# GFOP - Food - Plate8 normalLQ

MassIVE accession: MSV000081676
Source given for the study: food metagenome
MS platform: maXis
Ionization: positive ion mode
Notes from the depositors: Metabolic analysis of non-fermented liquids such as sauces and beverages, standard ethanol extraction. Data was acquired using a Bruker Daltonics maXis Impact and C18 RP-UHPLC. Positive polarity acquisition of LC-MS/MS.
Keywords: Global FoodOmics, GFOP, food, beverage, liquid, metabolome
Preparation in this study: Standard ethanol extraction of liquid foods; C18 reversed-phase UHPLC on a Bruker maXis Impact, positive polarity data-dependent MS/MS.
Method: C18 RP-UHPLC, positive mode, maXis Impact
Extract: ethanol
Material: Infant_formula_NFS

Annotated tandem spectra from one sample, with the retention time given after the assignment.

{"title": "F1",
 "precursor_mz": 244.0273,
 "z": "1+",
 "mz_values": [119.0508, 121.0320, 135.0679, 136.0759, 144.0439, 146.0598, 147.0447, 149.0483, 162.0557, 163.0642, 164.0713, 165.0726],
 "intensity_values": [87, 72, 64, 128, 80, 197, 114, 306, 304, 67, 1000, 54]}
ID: Ion C9H10NO5S+, likely [M+H]+ of C9H9NO5S; structure open. Class: Organic sulfuric acids and derivatives. Estimated probability 0.99. Observed at 0.8 min.
Peaks: 164.0713: C9H10NO2+ loss of SO3 | 162.0557: C9H8NO2+ loss of H2O3S | 147.0447: C9H7O2+ loss of H3NO3S | 146.0598: C9H8NO+ loss of H2O4S | 144.0439: C9H6NO+ loss of H4O4S | 136.0759: C8H10NO+

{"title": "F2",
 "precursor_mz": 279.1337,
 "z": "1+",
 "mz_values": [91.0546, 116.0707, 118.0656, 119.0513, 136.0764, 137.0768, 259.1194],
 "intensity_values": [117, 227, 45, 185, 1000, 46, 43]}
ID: [M+H]+ of C14H18N2O4: tyrosyl-proline, NC(Cc1ccc(O)cc1)C(=O)N1CCCC1C(=O)O, or an isomer much like it. Class: Carboxylic acids and derivatives. Estimated probability 0.95. Observed at 0.7 min.
Peaks: 136.0764: C8H10NO+ | 118.0656: C8H8N+ | 116.0707: C5H10NO2+ | 91.0546: C7H7+
Chance of each structure for C14H18N2O4 [M+H]+: tyrosyl-proline, NC(Cc1ccc(O)cc1)C(=O)N1CCCC1C(=O)O (95%) | other (5%)

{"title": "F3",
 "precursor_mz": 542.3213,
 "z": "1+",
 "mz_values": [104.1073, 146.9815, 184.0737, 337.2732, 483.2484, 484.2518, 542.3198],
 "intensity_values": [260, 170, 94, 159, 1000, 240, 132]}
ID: Ion C26H50NNaO7P+, likely [M+Na]+ of C26H50NO7P; structure open. Class: Glycerophospholipids. Estimated probability 0.99. Observed at 6.8 min.
Peaks: 542.3198: precursor | 483.2484: C23H41NaO7P+ loss of C3H9N | 337.2732: C21H37O3+ | 146.9815: C2H5NaO4P+ | 104.1073: C5H14NO+

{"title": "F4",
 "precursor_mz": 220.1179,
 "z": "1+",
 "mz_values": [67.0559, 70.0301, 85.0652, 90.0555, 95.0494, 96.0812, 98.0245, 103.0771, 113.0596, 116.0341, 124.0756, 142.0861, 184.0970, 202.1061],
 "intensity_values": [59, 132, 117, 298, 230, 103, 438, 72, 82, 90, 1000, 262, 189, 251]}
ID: pantothenic acid, CC(C)(CO)C(O)C(=O)NCCC(=O)O; C9H17NO5, [M+H]+. No standard was run. Class: Organooxygen compounds. Estimated probability 0.95. Observed at 0.6 min.
Peaks: 184.0970: C9H14NO3+ loss of 2 H2O | 142.0861: C7H12NO2+ loss of C2H6O3 | 124.0756: C7H10NO+ loss of C2H8O4 | 116.0341: C4H6NO3+ from *C(=O)NCCC(=O)O | 113.0596: C6H9O2+ | 98.0245: C4H4NO2+ | 96.0812: C6H10N+ | 95.0494: C6H7O+ | 90.0555: C3H8NO2+ | 85.0652: C5H9O+
Chance of each structure for C9H17NO5 [M+H]+: pantothenic acid, CC(C)(CO)C(O)C(=O)NCCC(=O)O (95%) | other (5%)

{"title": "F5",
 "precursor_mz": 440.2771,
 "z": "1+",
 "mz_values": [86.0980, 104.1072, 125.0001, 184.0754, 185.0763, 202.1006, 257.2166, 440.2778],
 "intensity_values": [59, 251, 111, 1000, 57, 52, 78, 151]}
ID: Tentative: LPC 12:0 (C20H42NO7P, [M+H]+). Class: lysophosphatidylcholine. Observed at 5.8 min.
Peaks: 440.2778: precursor | 184.0754: C12H10NO+ | 125.0001: C2H6O4P+ | 104.1072: C5H14NO+

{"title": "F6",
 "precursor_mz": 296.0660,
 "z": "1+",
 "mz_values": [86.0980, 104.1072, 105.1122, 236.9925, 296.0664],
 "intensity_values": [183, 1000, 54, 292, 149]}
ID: Glycero-3-phosphocholine, C[N+](C)(C)CCOP(=O)([O-])OCC(O)CO; C8H20NO6P, [M+K]+. No standard was run. Class: Glycerophospholipids. Estimated probability 0.95. Observed at 0.3 min.
Peaks: 296.0664: precursor | 236.9925: C5H11KO6P+ from *CCOP(=O)([O-])OCC(O)CO | 104.1072: C5H14NO+ choline
Chance of each structure for C8H20NO6P [M+K]+: Glycero-3-phosphocholine, C[N+](C)(C)CCOP(=O)([O-])OCC(O)CO (95%) | other (5%)

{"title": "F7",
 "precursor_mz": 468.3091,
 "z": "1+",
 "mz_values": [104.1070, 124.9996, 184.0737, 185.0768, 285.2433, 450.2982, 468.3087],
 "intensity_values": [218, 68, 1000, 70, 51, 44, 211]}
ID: [M+H]+ of LPC 14:0, C22H46NO7P (rule-based lipid annotation). Observed at 6.4 min.
Peaks: 468.3087: precursor | 450.2982: C22H45NO6P+ loss of H2O | 285.2433: C17H33O3+ | 184.0737: C5H15NO4P+ | 124.9996: C2H6O4P+ | 104.1070: C5H14NO+

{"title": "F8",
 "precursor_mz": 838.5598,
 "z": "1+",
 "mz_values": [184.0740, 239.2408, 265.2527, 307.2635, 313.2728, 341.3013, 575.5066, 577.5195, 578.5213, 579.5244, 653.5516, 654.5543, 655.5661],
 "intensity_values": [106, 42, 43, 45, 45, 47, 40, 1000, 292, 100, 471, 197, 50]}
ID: [M+H]+ of PS 40:5, C46H80NO10P (rule-based lipid annotation). Sum composition; the individual chains are not resolved. Observed at 9.4 min.
Peaks: 655.5661: C43H75O4+ | 653.5516: C43H73O4+ | 577.5195: C37H69O4+ | 313.2728: C19H37O3+ | 307.2635: C20H35O2+ | 265.2527: C18H33O+

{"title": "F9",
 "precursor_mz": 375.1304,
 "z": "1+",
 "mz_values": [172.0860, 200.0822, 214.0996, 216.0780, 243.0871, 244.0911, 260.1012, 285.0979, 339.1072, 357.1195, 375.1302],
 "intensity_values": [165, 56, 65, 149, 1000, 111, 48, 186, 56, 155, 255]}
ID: Ion C17H19N4O6+, likely [M+H]+ of C17H18N4O6; structure open. Class: Pteridines and derivatives. Estimated probability 0.96. Observed at 3.4 min.
Peaks: 375.1302: precursor | 357.1195: C17H17N4O5+ loss of H2O | 285.0979: C14H13N4O3+ loss of C3H6O3 | 216.0780: C13H12O3+• | 200.0822: C11H10N3O+
Chance of each structure for C17H18N4O6 [M+H]+: Cc1cc2nc3c(=O)[nH]c(=O)nc-3n(CC(O)C(O)C(=O)CO)c2cc1C (27%) | Cc1cc2nc3c(=O)[nH]c(=O)nc-3n(CC3OC(O)C(O)C3O)c2cc1C (6%) | other (67%)

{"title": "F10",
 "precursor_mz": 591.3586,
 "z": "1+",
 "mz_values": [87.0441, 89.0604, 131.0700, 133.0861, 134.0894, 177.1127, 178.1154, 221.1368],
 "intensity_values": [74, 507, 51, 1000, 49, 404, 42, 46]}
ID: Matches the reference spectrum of HO-PEG13-OH. Formula C26H54O14, ion [M+H]+, structure C(COCCOCCOCCOCCOCCOCCOCCOCCOCCOCCOCCO)OCCO. Observed at 3.9 min.
Peaks: 177.1127: C8H17O4+ from *CCOCCOCCOCCO | 133.0861: C6H13O3+ from *CCOCCOCCO | 131.0700: C6H11O3+ | 89.0604: C4H9O2+ from *CCOCCO | 87.0441: C4H7O2+

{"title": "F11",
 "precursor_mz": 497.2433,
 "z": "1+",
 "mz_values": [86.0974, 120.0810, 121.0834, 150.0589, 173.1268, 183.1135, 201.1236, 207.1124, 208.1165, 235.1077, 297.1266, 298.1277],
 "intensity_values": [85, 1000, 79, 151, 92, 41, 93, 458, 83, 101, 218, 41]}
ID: Ion C23H37N4O6S+, likely [M+H]+ of C23H36N4O6S; structure open. Class: Polypeptides. Estimated probability 1.00. Observed at 4.1 min.
Peaks: 297.1266: C14H21N2O3S+ | 235.1077: C12H15N2O3+ | 207.1124: C11H15N2O2+ | 201.1236: C9H17N2O3+ | 183.1135: C9H15N2O2+ | 150.0589: C5H12NO2S+ | 120.0810: C8H10N+ | 86.0974: C5H12N+
Chance of each structure for C23H36N4O6S [M+H]+: CSCCC(NC(=O)C(Cc1ccccc1)NC(=O)C(CO)NC(=O)C(N)CC(C)C)C(=O)O (in silico) (17%) | CCC(C)C(N)C(=O)NC(CO)C(=O)NC(Cc1ccccc1)C(=O)NC(CCSC)C(=O)O (in silico) (6%) | other (77%)

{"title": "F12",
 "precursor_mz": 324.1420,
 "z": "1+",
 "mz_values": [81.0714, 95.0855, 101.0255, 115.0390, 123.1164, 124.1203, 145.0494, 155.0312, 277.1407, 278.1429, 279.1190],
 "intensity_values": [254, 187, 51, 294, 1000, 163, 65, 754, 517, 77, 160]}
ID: Ion C14H23NNaO6+, likely [M+Na]+ of C14H23NO6; structure open. Class: Fatty Acyls. Estimated probability 0.96. Observed at 6.3 min.
Peaks: 155.0312: C5H8NaO4+ | 145.0494: C6H9O4+ | 123.1164: C9H15+ | 115.0390: C5H7O3+ | 95.0855: C7H11+

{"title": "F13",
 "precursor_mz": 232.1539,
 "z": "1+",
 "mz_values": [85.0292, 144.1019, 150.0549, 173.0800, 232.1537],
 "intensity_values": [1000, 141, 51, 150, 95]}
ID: Lipid: CAR 4:0 (C11H21NO4, [M+H]+). Observed at 0.7 min.
Peaks: 232.1537: precursor | 173.0800: C8H13O4+ loss of C3H9N | 144.1019: C7H14NO2+ loss of C4H8O2 | 85.0292: C4H5O2+

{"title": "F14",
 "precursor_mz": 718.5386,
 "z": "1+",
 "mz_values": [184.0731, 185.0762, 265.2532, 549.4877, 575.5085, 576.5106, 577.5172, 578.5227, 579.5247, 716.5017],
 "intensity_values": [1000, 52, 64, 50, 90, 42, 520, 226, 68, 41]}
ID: Composition C39H77NO8P+; not identified further. Class: Glycerophospholipids. Estimated probability 1.00. Observed at 9.2 min.
Peaks: 577.5172: C37H69O4+ | 549.4877: C35H65O4+ | 265.2532: C18H33O+ | 184.0731: C5H15NO4P+

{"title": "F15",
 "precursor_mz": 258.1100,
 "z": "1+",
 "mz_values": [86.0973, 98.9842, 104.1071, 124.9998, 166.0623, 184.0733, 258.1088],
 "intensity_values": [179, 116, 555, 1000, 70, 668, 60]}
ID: Putatively Glycero-3-phosphocholine (C8H20NO6P, [M+H]+): C[N+](C)(C)CCOP(=O)([O-])OCC(O)CO. Class: Lipids and lipid-like molecules > Glycerophospholipids. Observed at 0.3 min.
Peaks: 258.1088: precursor | 184.0733: C5H15NO4P+ phosphocholine head group | 166.0623: C5H13NO3P+ from *P(=O)([O-])OCC[N+](C)(C)C | 124.9998: C2H6O4P+ | 104.1071: C5H14NO+ choline | 98.9842: H4O4P+ | 86.0973: C5H12N+

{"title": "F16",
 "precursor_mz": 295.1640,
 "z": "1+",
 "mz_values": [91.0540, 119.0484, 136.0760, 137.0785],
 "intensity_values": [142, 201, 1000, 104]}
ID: [M+H]+ of C15H22N2O4: H-Tyr-Leu-OH, CC(C)CC(NC(=O)C(N)Cc1ccc(O)cc1)C(=O)O, or an isomer much like it. Class: Carboxylic acids and derivatives. Estimated probability 0.95. Observed at 2.1 min.
Peaks: 136.0760: C8H10NO+ | 119.0484: C8H7O+ | 91.0540: C7H7+
Chance of each structure for C15H22N2O4 [M+H]+: H-Tyr-Leu-OH, CC(C)CC(NC(=O)C(N)Cc1ccc(O)cc1)C(=O)O (41%) | H-Tyr-Ile-OH, CCC(C)C(NC(=O)C(N)Cc1ccc(O)cc1)C(=O)O (9%) | other (50%)

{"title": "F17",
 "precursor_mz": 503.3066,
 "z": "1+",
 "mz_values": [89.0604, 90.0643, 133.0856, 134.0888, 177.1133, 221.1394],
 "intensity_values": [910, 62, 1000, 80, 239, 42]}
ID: undecaethylene glycol, C22H46O12, [M+H]+, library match (level 2). SMILES C(COCCOCCOCCOCCOCCOCCOCCOCCOCCO)OCCO. (Organooxygen compounds). Observed at 3.7 min.
Peaks: 221.1394: C10H21O5+ from *CCOCCOCCOCCOCCO | 133.0856: C6H13O3+ from *CCOCCOCCO | 89.0604: C4H9O2+ from *CCOCCO

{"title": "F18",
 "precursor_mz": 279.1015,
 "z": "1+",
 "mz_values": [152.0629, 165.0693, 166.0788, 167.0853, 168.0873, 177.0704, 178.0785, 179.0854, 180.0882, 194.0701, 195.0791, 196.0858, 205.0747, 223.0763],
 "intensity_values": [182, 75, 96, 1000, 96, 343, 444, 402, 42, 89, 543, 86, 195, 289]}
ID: Composition C18H15O3+; not identified further. Estimated probability 1.00. Observed at 7.0 min.
Peaks: 223.0763: C15H11O2+ loss of C3H4O | 179.0854: C14H11+ | 178.0785: C14H10+• | 177.0704: C14H9+ | 167.0853: C13H11+ | 165.0693: C13H9+ | 152.0629: C12H8+•
Chance of each structure for C18H14O3 [M+H]+: 2-ethoxy-3-phenylnaphthalene-1,4-dione, CCOC1=C(c2ccccc2)C(=O)c2ccccc2C1=O (29%) | other (71%)

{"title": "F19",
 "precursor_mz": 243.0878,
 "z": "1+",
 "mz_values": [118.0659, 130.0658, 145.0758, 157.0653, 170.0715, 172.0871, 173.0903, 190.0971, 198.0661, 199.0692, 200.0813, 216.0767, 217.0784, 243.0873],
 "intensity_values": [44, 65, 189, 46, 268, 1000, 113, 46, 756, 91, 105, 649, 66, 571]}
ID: [M+H]+ of lumichrome (C12H10N4O2); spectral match. Cc1cc2nc3[nH]c(=O)[nH]c(=O)c3nc2cc1C. (Pteridines and derivatives). Observed at 4.0 min.
Peaks: 243.0873: precursor | 216.0767: C11H10N3O2+ loss of HCN | 200.0813: C11H10N3O+ loss of HNCO | 198.0661: C11H8N3O+ loss of CH3NO | 172.0871: C10H10N3+ loss of C2HNO2 | 170.0715: C10H8N3+ loss of C2H3NO2 | 145.0758: C9H9N2+ loss of C3H2N2O2 | 130.0658: C9H8N+ | 118.0659: C8H8N+

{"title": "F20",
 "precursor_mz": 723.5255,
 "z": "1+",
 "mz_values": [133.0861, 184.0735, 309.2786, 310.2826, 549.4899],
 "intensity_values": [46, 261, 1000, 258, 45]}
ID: Composition C38H75O12+; not identified further. This ion alone may not settle the call. Estimated probability 0.90. Observed at 9.0 min.
Peaks: 549.4899: C35H65O4+ | 309.2786: C20H37O2+ | 184.0735: C9H12O4+• | 133.0861: C6H13O3+

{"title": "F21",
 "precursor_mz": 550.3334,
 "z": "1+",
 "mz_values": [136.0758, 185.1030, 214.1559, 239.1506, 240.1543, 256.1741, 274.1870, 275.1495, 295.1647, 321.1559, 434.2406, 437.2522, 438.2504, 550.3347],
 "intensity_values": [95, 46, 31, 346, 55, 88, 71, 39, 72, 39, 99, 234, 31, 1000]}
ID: Ion C26H44N7O6+, likely [M+H]+ of C26H43N7O6; structure open. Class: Polypeptides. Estimated probability 0.99. Observed at 3.2 min.
Peaks: 550.3347: precursor | 438.2504: C24H32N5O3+ | 434.2406: C21H32N5O5+ | 321.1559: C15H21N4O4+ | 295.1647: C15H23N2O4+ | 274.1870: C11H24N5O3+ | 239.1506: C11H19N4O2+ | 214.1559: C10H20N3O2+ | 185.1030: C7H13N4O2+ | 136.0758: C8H10NO+
Chance of each structure for C26H43N7O6 [M+H]+: CC(C)CC(NC(=O)C(Cc1ccc(O)cc1)NC(=O)C(CCCN=C(N)N)NC(=O)C(N)C(C)C)C(=O)O (25%) | CCC(C)C(NC(=O)C(Cc1ccc(O)cc1)NC(=O)C(CCCNC(=N)N)NC(=O)C(N)C(C)C)C(=O)O (in silico) (9%) | other (66%)

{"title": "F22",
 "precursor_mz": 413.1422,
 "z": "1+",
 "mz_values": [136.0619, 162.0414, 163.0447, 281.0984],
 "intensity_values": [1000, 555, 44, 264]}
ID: N6-Threonylcarbamoyladenosine, C15H20N6O8, [M+H]+, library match (level 2). SMILES CC(O)C(NC(=O)Nc1ncnc2c1ncn2C1OC(CO)C(O)C1O)C(=O)O A positional isomer or stereoisomer could give the same spectrum. (Nucleosides, nucleotides, and analogues > Purine nucleosides). Observed at 2.3 min.
Peaks: 162.0414: C6H4N5O+ | 136.0619: C5H6N5+ protonated adenine

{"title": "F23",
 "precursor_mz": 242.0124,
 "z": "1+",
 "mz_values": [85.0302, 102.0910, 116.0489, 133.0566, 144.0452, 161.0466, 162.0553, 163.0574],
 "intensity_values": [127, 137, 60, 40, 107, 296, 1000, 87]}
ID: Ion C9H8NO5S+, likely [M+H]+ of C9H7NO5S; structure open. Estimated probability 0.97. Observed at 1.9 min.
Peaks: 162.0553: C9H8NO2+ loss of SO3 | 161.0466: C9H7NO2+• | 144.0452: C9H6NO+ loss of H2O4S | 116.0489: C8H6N+
Chance of each structure for C9H7NO5S [M+H]+: (2-oxo-1H-quinolin-8-yl) hydrogen sulfate, O=c1ccc2cccc(OS(=O)(=O)O)c2[nH]1 (24%) | (8-hydroxyquinolin-5-yl) hydrogen sulfate, O=S(=O)(O)Oc1ccc(O)c2ncccc12 (10%) | 2,8-Quinolinediol 2-sulfate, O=S(=O)(O)Oc1ccc2cccc(O)c2n1 (3%) | other (63%)

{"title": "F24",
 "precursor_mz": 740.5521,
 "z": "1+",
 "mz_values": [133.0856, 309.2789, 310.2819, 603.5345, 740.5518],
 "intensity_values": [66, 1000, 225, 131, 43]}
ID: Ion C38H78NO12+, likely [M+NH4]+ of C38H74O12; structure open. Class: Fatty Acyls. Estimated probability 0.96. Observed at 8.9 min.
Peaks: 740.5518: precursor | 309.2789: C20H37O2+ | 133.0856: C6H13O3+
Chance of each structure for C38H74O12 [M+NH4]+: CCCCCCCCC=CCCCCCCCC(=O)OCCOCCOCCOCCOCCOCCOCCOCCOCCOCCO (in silico) (22%) | other (78%)

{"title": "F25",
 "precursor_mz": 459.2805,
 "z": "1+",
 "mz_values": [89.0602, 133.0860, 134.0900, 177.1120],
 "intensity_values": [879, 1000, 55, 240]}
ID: Level 3: C20H42O11 | [M+H]+ | decaethylene glycol or isomer | OCCOCCOCCOCCOCCOCCOCCOCCOCCOCCO. (Organic oxygen compounds / Organooxygen compounds). Observed at 3.6 min.
Peaks: 177.1120: C8H17O4+ | 133.0860: C6H13O3+ | 89.0602: C4H9O2+

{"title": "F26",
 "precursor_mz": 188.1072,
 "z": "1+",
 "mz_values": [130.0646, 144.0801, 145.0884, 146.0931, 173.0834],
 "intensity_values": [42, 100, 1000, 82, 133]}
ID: Ion C12H14NO+, likely [M+H]+ of C12H13NO; structure open. Estimated probability 0.96. Observed at 4.7 min.
Peaks: 173.0834: C11H11NO+• | 145.0884: C10H11N+• | 144.0801: C10H10N+ loss of C2H4O | 130.0646: C9H8N+ loss of C3H6O

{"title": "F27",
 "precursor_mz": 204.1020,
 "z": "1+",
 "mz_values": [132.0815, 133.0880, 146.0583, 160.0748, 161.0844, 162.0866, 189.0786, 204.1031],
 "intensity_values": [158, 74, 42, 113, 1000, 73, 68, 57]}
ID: Ion C12H14NO2+, likely [M+H]+ of C12H13NO2; structure open. Estimated probability 0.91. Observed at 4.7 min.
Peaks: 204.1031: precursor | 161.0844: C10H11NO+• | 132.0815: C9H10N+ loss of C3H4O2

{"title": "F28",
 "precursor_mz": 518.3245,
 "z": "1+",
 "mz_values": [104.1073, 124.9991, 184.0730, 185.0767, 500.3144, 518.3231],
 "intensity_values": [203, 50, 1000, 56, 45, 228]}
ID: [M+H]+ of LPC 18:3, C26H48NO7P (rule-based lipid annotation). Observed at 6.5 min.
Peaks: 518.3231: precursor | 500.3144: C26H47NO6P+ loss of H2O | 184.0730: C5H15NO4P+ | 124.9991: C2H6O4P+ | 104.1073: C5H14NO+

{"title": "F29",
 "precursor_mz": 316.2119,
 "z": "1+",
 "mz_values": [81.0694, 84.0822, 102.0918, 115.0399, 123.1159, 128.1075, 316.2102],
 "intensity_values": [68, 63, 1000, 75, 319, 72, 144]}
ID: Ion C16H30NO5+, likely [M+H]+ of C16H29NO5; structure open. Class: Fatty Acyls. Estimated probability 0.91. Observed at 2.6 min.
Peaks: 316.2102: precursor | 128.1075: C7H14NO+ | 115.0399: C5H7O3+ | 102.0918: C5H12NO+ | 81.0694: C6H9+
Chance of each structure for C16H29NO5 [M+H]+: COC(=O)CCC(=O)OCCN1C(C)(C)CC(O)CC1(C)C (11%) | CC1(C)CC(OC(=O)CCCC(=O)O)CC(C)(C)N1CCO (in silico) (3%) | COC(=O)CCC(=O)OC1CC(C)(C)N(CCO)C(C)(C)C1 (in silico) (3%) | other (83%)

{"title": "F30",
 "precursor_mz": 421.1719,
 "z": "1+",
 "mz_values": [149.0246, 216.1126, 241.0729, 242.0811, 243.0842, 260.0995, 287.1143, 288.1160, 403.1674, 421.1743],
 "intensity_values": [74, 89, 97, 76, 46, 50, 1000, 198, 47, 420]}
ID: Ion C19H25N4O7+, likely [M+H]+ of C19H24N4O7; structure open. Class: Pteridines and derivatives. Estimated probability 0.94. Observed at 3.5 min.
Peaks: 421.1743: precursor | 287.1143: C14H15N4O3+ | 242.0811: C14H12NO3+ | 241.0729: C12H9N4O2+ | 216.1126: C12H14N3O+
Chance of each structure for C19H24N4O7 [M+H]+: Cc1cc2nc3c(=O)[nH]c(=O)nc-3n(CC(O)C(O)C(O)CO)c2cc1CCCO (in silico) (8%) | Cc1cc2nc3c(=O)n(C(C)O)c(=O)nc-3n(CC(O)C(O)C(O)CO)c2cc1C (4%) | other (88%)
